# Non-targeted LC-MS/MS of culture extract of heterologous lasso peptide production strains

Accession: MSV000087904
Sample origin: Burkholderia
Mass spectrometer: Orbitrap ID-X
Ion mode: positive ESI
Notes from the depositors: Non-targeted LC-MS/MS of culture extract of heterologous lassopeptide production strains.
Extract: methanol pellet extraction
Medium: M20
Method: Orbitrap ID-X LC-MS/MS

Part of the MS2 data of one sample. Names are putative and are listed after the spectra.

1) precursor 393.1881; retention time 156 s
(70.0650, 23) [C4H8N+]  (72.0807, 8) [C4H10N+]  (74.0600, 8) [C3H8NO+]  (79.0369, 5)  (81.0334, 91) [C5H5O+]  (84.0442, 24) [C4H6NO+]  (84.0808, 8) [C5H10N+]  (86.0963, 46) [C5H12N+]  (97.0283, 21) [C5H5O2+]  (114.0554, 6) [C5H8NO2+]  (119.9602, 5)  (129.1024, 13) [C6H13N2O+]  (130.0501, 30) [C5H8NO3+]  (132.1022, 26) [C6H14NO2+]  (134.0605, 9) [C8H8NO+]  (136.0620, 31)  (136.0742, 9)  (154.0847, 5)  (154.1226, 9) [C9H16NO+]  (162.0549, 26) [C9H8NO2+]  (164.0711, 25) [C9H10NO2+]  (180.0656, 15) [C9H10NO3+]  (182.0811, 7) [C9H12NO3+]  (198.1131, 29) [C10H16NO3+]  (200.1276, 10) [C10H18NO3+]  (208.0609, 100) [C10H10NO4+]  (226.0719, 22)  (244.1190, 27) [C11H18NO5+]  (261.1447, 7) [C11H21N2O5+]  (290.1891, 7)  (293.1519, 9)  (339.1559, 19) [C16H23N2O6+]
2) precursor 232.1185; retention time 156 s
(55.0545, 2)  (70.0655, 91) [C4H8N+]  (82.0656, 7) [C5H8N+]  (83.0735, 2)  (96.0814, 3)  (97.0890, 1)  (98.0971, 6) [C6H12N+]  (100.0763, 100) [C5H10NO+]  (110.0608, 2)  (126.0922, 16) [C7H12NO+]  (142.0875, 3)  (154.0878, 2)  (160.0981, 18)  (172.0983, 24)  (186.1143, 3)
3) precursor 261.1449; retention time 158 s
(56.0494, 2) [C3H6N+]  (70.0650, 30)  (84.0443, 57) [C4H6NO+]  (86.0599, 4) [C4H8NO+]  (86.0963, 100) [C5H12N+]  (98.0600, 3)  (102.0550, 1) [C4H8NO2+]  (107.0491, 17)  (113.0709, 3)  (114.0550, 3)  (119.0492, 2)  (130.0500, 10) [C5H8NO3+]  (132.1020, 23) [C6H14NO2+]  (136.0758, 17)  (142.0501, 3) [C6H8NO3+]  (147.0444, 2)  (152.1072, 2) [C9H14NO+]  (154.0738, 2)  (155.0817, 4)  (169.0866, 2) [C9H13O3+]  (198.1130, 6) [C10H16NO3+]  (244.1189, 2) [C11H18NO5+]
4) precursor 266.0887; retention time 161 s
(67.0288, 1)  (68.0494, 1)  (84.0809, 1)  (122.0346, 2)  (127.0498, 6) [C5H7N2O2+]  (136.0502, 1)  (138.0660, 3)  (149.0457, 1)  (154.0611, 2)  (167.0563, 15) [C6H7N4O2+]  (177.0410, 2)  (178.0722, 2)  (182.0562, 4) [C7H8N3O3+]  (194.0679, 2)  (195.0513, 12) [C7H7N4O3+]  (206.0674, 100) [C8H8N5O2+]  (234.0626, 9) [C9H8N5O3+]  (266.0894, 1) [C10H12N5O4+ precursor]
5) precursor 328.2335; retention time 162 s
(70.0650, 4)  (72.0806, 2)  (76.9809, 2)  (84.0439, 2)  (87.0441, 3)  (89.0596, 100) [C4H9O2+]  (103.0389, 2)  (133.0860, 45) [C6H13O3+]  (136.0619, 38)  (177.1128, 7) [C8H17O4+]  (239.1498, 3)  (283.1764, 9) [C12H27O7+]
6) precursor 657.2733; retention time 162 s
(148.0594, 3)  (157.0965, 20) [C7H13N2O2+]  (167.0811, 4)  (185.0917, 24) [C8H13N2O3+]  (186.0142, 3)  (187.8754, 3)  (235.0922, 23) [C8H15N2O6+]  (296.1236, 4)  (314.1353, 9) [C13H20N3O6+]  (332.1448, 100)  (332.1895, 5)
7) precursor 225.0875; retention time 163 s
(53.9391, 2)  (55.0541, 2)  (61.0395, 2)  (68.0493, 1)  (69.0335, 3)  (70.0649, 8) [C4H8N+]  (79.0533, 1)  (80.0493, 1)  (83.0858, 1)  (84.0441, 7) [C4H6NO+]  (84.0805, 5) [C5H10N+]  (86.0963, 4)  (96.0441, 4) [C5H6NO+]  (100.1121, 3)  (109.0756, 3)  (110.0598, 2)  (119.0601, 5) [C7H7N2+]  (133.0759, 100) [C8H9N2+]  (134.0843, 3)  (134.0962, 12) [C9H12N+]  (135.0916, 2)  (137.0708, 23) [C7H9N2O+]  (139.1011, 1)  (147.0553, 10) [C8H7N2O+]  (151.0870, 3)  (161.0709, 5) [C9H9N2O+]  (161.1070, 3)  (162.0921, 2)  (163.0863, 4)  (165.0659, 7) [C8H9N2O2+]  (178.0861, 1)  (179.0816, 34) [C9H11N2O2+]  (207.0766, 79) [C10H11N2O3+]  (225.0876, 4) [C10H13N2O4+ precursor]
8) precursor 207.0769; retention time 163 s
(69.0336, 4)  (70.0650, 11) [C4H8N+]  (75.0828, 5)  (119.0604, 8) [C7H7N2+]  (133.0763, 100) [C8H9N2+]  (137.0713, 19) [C7H9N2O+]  (147.0556, 4) [C8H7N2O+]  (179.0824, 20) [C9H11N2O2+]  (184.1334, 4)  (207.0769, 25) [C10H11N2O3+ precursor]
9) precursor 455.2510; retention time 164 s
(69.0489, 2)  (70.0648, 69) [C4H8N+]  (83.9060, 2)  (86.0962, 3)  (97.9875, 2)  (183.1491, 22) [C10H19N2O+]  (211.1453, 4)  (245.1134, 100) [C10H17N2O5+]  (252.0736, 3)
10) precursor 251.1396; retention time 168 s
(67.0542, 2)  (69.0698, 34) [C5H9+]  (92.0494, 1)  (94.0649, 1)  (121.0760, 1)  (123.0555, 2)  (135.0555, 1)  (137.0709, 18) [C7H9N2O+]  (138.0549, 3)  (149.0711, 4)  (165.0659, 100) [C8H9N2O2+]  (166.0501, 2)  (177.0661, 9) [C9H9N2O2+]  (183.0770, 1)  (192.1256, 2)  (195.0767, 4) [C9H11N2O3+]  (205.1331, 2)  (233.1287, 32) [C13H17N2O2+]  (233.1560, 1)  (251.1391, 75) [C13H19N2O3+ precursor]
11) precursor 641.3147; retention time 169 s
(86.0961, 13) [C5H12N+]  (86.9690, 2)  (103.8490, 2)  (134.0439, 2)  (141.1018, 29) [C7H13N2O+]  (169.0968, 17) [C8H13N2O2+]  (183.1489, 5) [C10H19N2O+]  (199.1075, 22) [C9H15N2O3+]  (211.1437, 3)  (227.1026, 32) [C10H15N2O4+]  (236.1764, 2)  (245.0766, 17) [C9H13N2O6+]  (245.1031, 3)  (263.0874, 4)  (264.1707, 6) [C14H22N3O2+]  (282.1807, 6) [C14H24N3O3+]  (342.1276, 4)  (360.1400, 100) [C14H22N3O8+]  (360.1919, 4)  (473.2229, 5) [C20H33N4O9+]  (641.3132, 13) [C28H45N6O11+ precursor]
12) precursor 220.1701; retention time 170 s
(71.0725, 1)  (85.0646, 100) [C5H9O+]  (91.0541, 77) [C7H7+]  (128.1068, 2)  (136.1121, 11) [C9H14N+]  (147.0436, 1)  (196.9344, 1)  (220.1709, 3) [C14H22NO+ precursor]
13) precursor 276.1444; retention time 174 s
(69.0334, 15) [C4H5O+]  (84.0443, 3)  (86.0599, 100) [C4H8NO+]  (87.0439, 6) [C4H7O2+]  (104.0704, 3)  (112.0393, 8) [C5H6NO2+]  (112.0757, 2)  (130.0499, 32) [C5H8NO3+]  (154.0865, 7) [C8H12NO2+]  (172.0972, 6) [C8H14NO3+]  (190.1075, 5) [C8H16NO4+]  (205.0500, 3)  (226.8946, 1)
14) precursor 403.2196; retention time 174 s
(72.0806, 16) [C4H10N+]  (85.0540, 1)  (86.0963, 100) [C5H12N+]  (128.1067, 2)  (129.1023, 34) [C6H13N2O+]  (154.9420, 1)  (157.0973, 5) [C7H13N2O2+]  (173.1289, 14) [C8H17N2O2+]  (187.1436, 2)  (201.1236, 4) [C9H17N2O3+]  (203.1393, 7) [C9H19N2O3+]  (247.1294, 17) [C10H19N2O5+]
15) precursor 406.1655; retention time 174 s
(70.0651, 10) [C4H8N+]  (73.0106, 2)  (76.0215, 67) [C2H6NS+]  (77.0055, 19) [C2H5OS+]  (81.0698, 4)  (84.0443, 12) [C4H6NO+]  (86.0967, 2)  (97.0647, 5) [C6H9O+]  (98.0964, 10) [C6H12N+]  (99.0804, 36) [C6H11O+]  (112.0392, 3)  (113.0421, 5) [C6H9S+]  (115.0576, 23) [C6H11S+]  (116.0165, 15) [C4H6NOS+]  (116.0530, 2)  (116.0710, 3)  (129.0658, 6) [C5H9N2O2+]  (130.0499, 12) [C5H8NO3+]  (131.0526, 10) [C6H11OS+]  (141.1020, 2)  (142.0319, 4)  (144.0115, 19) [C5H6NO2S+]  (145.0611, 2)  (156.0843, 8) [C8H14NS+]  (157.0683, 7) [C8H13OS+]  (162.0220, 74) [C5H8NO3S+]  (174.0949, 24) [C8H16NOS+]  (179.0487, 72)  (187.0539, 3)  (202.0534, 2)  (215.0478, 2)  (233.0591, 15) [C8H13N2O4S+]  (245.0588, 2)  (259.1113, 100) [C11H19N2O3S+]  (277.1227, 2)  (331.1324, 6) [C14H23N2O5S+]
16) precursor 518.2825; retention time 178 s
(72.0806, 12) [C4H10N+]  (74.0599, 2)  (84.0441, 8) [C4H6NO+]  (86.0962, 23) [C5H12N+]  (102.0547, 18) [C4H8NO2+]  (120.0653, 13) [C4H10NO3+]  (129.1021, 100) [C6H13N2O+]  (130.0505, 1)  (157.0972, 52) [C7H13N2O2+]  (197.1288, 10) [C10H17N2O2+]  (215.1396, 20) [C10H19N2O3+]  (225.1230, 2)  (232.1182, 1)  (233.1500, 12) [C10H21N2O4+]  (243.1348, 4) [C11H19N2O4+]  (258.1454, 3)  (286.1408, 30)  (326.1729, 3)  (344.1830, 2)  (354.2026, 2)  (371.2304, 4)  (399.2263, 6)  (431.7103, 2)
17) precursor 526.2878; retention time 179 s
(86.0961, 12) [C5H12N+]  (120.0437, 2)  (141.1019, 21) [C7H13N2O+]  (165.9657, 2)  (169.0968, 15) [C8H13N2O2+]  (183.1486, 3)  (245.1131, 100) [C10H17N2O5+]  (282.1812, 4) [C14H24N3O3+]  (338.9005, 2)  (354.7258, 2)  (358.1988, 4)  (526.2872, 3) [C24H40N5O8+ precursor]
18) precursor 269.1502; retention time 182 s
(65.0386, 4)  (67.0541, 27) [C5H7+]  (69.0698, 22) [C5H9+]  (69.9776, 2)  (70.0651, 2)  (72.0809, 2)  (79.0543, 3)  (82.0651, 8) [C5H8N+]  (84.0806, 9) [C5H10N+]  (86.0963, 100) [C5H12N+]  (93.0328, 2)  (94.0652, 4)  (95.0490, 4)  (97.8548, 2)  (108.0442, 3)  (122.0601, 23) [C7H8NO+]  (136.0621, 4)  (138.0550, 77) [C7H8NO2+]  (139.0391, 10) [C7H7O3+]  (150.0551, 77) [C8H8NO2+]  (165.0665, 3)  (166.0501, 44) [C8H8NO3+]  (167.0341, 9) [C8H7O4+]  (177.0663, 82)  (177.0930, 3)  (178.0504, 10)  (178.1226, 2)  (179.0641, 2)  (191.0809, 2)  (196.0609, 67) [C9H10NO4+]  (206.1182, 29) [C12H16NO2+]  (233.1295, 19) [C13H17N2O2+]  (234.1133, 46) [C13H16NO3+]  (251.1405, 3)  (252.1245, 4)  (269.1507, 46) [C13H21N2O4+ precursor]

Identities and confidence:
1 (393.1881): C16H29N2O9+; most likely C16H28N2O9 as [M+H]+. No structure assigned. Likely class: Carboxylic acids and derivatives.
2 (232.1185): C10H18NO5+; most likely C10H17NO5 as [M+H]+. No structure assigned.
3 (261.1449): Tentative: gamma-Glutamylleucine (C11H20N2O5, [M+H]+), C(N)(CCC(=O)NC(CC(C)C)C(=O)O)C(=O)O, or a close isomer.
4 (266.0887): C10H12N5O4+; most likely C10H11N5O4 as [M+H]+. No structure assigned.
5 (328.2335): C14H34NO7+; most likely C14H30O7 as [M+NH4]+. No structure assigned.
Ranked candidates for C14H30O7 [M+NH4]+: CCOCCOCCOCCOCCOCCOCCO, p=0.48 | CCC(O)COCCOCCOCCOCCOCCO, p=0.03 | other, p=0.49
6 (657.2733): Composition C27H41N6O13+; not identified further.
7 (225.0875): C10H13N2O4+; most likely C10H12N2O4 as [M+H]+. No structure assigned.
Ranked candidates for C10H12N2O4 [M+H]+: 3-[5-(2-carboxyethyl)pyrazin-2-yl]propanoic acid, O=C(O)CCc1cnc(CCC(=O)O)cn1, p=0.28 | other, p=0.72
8 (207.0769): Composition C10H11N2O3+; not identified further. Co-elutes with 7, which gives this ion as a fragment: possibly formed in the source.
9 (455.2510): C21H35N4O7+; most likely C21H34N4O7 as [M+H]+. No structure assigned.
10 (251.1396): Composition C13H19N2O3+; not identified further.
11 (641.3147): C28H45N6O11+; most likely C28H44N6O11 as [M+H]+. No structure assigned.
12 (220.1701): Composition C14H22NO+; not identified further.
Ranked candidates: CC(=O)CCC[N+](C)(C)Cc1ccccc1 as [M]+ (in silico), p=0.14 | 5-[benzyl(ethyl)amino]pentan-2-one, CCN(CCCC(C)=O)Cc1ccccc1 as [M+H]+, p=0.12 | other, p=0.74
13 (276.1444): C12H22NO6+; most likely C12H21NO6 as [M+H]+. No structure assigned.
Ranked candidates for C12H21NO6 [M+H]+: CC(O)CC(=O)OC(C)CC(=O)NCCCC(=O)O (in silico), p=0.13 | other, p=0.87
14 (403.2196): C17H31N4O7+; most likely C17H30N4O7 as [M+H]+. No structure assigned.
Ranked candidates for C17H30N4O7 [M+H]+: CC(C)CC(NC(=O)C(NC(=O)CN)C(C)C)C(=O)NC(CC(=O)O)C(=O)O (in silico), p=0.18 | CCC(C)C(NC(=O)C(NC(=O)CN)C(C)C)C(=O)NC(CC(=O)O)C(=O)O (in silico), p=0.03 | other, p=0.79
15 (406.1655): C16H28N3O7S+; most likely C16H27N3O7S as [M+H]+. No structure assigned.
Ranked candidates for C16H27N3O7S [M+H]+: CCCC(CC=O)SCC(NC(=O)CCC(N)C(=O)O)C(=O)NCC(=O)O, p=0.18 | other, p=0.82
16 (518.2825): C22H40N5O9+; most likely C22H39N5O9 as [M+H]+. No structure assigned.
17 (526.2878): C24H40N5O8+; most likely C24H39N5O8 as [M+H]+. No structure assigned.
18 (269.1502): Composition C13H21N2O4+; not identified further.
